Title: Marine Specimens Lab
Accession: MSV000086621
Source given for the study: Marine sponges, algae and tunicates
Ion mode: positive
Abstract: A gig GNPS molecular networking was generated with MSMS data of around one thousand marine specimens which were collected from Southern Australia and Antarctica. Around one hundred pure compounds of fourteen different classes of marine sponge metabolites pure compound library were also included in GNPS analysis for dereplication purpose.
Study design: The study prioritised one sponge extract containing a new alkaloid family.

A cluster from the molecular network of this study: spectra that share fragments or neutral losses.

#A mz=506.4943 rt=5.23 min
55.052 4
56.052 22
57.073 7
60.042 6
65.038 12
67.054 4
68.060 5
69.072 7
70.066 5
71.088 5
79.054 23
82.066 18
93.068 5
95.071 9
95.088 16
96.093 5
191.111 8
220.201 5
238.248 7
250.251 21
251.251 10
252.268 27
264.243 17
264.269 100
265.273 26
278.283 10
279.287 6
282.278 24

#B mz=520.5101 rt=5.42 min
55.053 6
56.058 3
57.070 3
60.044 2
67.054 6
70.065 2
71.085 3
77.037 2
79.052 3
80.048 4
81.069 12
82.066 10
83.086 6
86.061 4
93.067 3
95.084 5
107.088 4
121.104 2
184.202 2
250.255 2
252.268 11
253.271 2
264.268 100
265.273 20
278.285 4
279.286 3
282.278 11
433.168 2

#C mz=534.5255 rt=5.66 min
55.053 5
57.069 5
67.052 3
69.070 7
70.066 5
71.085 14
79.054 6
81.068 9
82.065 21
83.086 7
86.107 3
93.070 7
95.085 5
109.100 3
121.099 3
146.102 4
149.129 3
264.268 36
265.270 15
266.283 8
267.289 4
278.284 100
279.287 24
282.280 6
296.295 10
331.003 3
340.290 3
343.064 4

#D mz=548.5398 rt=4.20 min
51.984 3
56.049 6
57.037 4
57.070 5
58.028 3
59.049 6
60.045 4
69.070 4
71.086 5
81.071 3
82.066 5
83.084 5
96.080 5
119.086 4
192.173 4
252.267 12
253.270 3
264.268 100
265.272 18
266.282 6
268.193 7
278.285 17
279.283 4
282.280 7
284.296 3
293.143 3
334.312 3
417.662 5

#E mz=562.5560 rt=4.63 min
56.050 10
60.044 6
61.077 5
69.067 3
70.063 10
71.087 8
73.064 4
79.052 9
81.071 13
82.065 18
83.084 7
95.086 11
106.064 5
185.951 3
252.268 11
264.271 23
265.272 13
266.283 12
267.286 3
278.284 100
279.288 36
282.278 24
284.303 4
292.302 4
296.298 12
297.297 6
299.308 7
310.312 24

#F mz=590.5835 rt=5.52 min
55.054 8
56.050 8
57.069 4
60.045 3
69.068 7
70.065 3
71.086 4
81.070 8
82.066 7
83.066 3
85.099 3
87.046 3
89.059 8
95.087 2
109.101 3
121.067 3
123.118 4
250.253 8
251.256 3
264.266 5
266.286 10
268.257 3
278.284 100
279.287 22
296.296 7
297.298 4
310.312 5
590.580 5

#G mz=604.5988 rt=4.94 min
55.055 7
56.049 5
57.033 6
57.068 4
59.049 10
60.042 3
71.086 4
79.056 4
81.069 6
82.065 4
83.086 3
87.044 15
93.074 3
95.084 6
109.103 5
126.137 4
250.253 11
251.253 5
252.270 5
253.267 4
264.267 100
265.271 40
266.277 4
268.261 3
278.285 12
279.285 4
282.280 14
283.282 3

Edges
B - A: 14.016 (+CH2)
C - A: 28.031 (+C2H4)
D - B: 28.030 (+C2H4)
G - B: 84.089 (+C6H12)
E - C: 28.031 (+C2H4)
F - C: 56.058 (+C4H8)

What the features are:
A: Main product ions: 264.269 C18H34N+, 252.268 C17H34N+. Lipid: Cer 18:1;O2/15:0 (C33H65NO3, [M+H-H2O]+). Double-bond positions are not determined.
B: ceramide; Cer 18:1;O2/16:0; C34H67NO3; [M+H-H2O]+.
C: [M+H-H2O]+ of Cer 35:1;O2, C35H69NO3 (rule-based lipid annotation).
D: [M+H-H2O]+ of Cer 18:1;O2/18:0, C36H71NO3 (rule-based lipid annotation).
G: Lipid: Cer 18:1;O2/22:0 (C40H79NO3, [M+H-H2O]+). Double-bond positions are not determined.
E: Peaks explained: 310.312 C20H40NO+, 282.278 C18H36NO+, 278.284 C19H36N+, 266.283 C18H36N+, 82.065 C5H8N+, 81.071 C6H9+. C37H72NO2+; most likely C37H73NO3 as [M+H-H2O]+. No structure assigned. Likely class: Sphingolipids. (p = 0.93)
F: C39H76NO2+; most likely C39H77NO3 as [M+H-H2O]+. No structure assigned. Likely class: Sphingolipids.
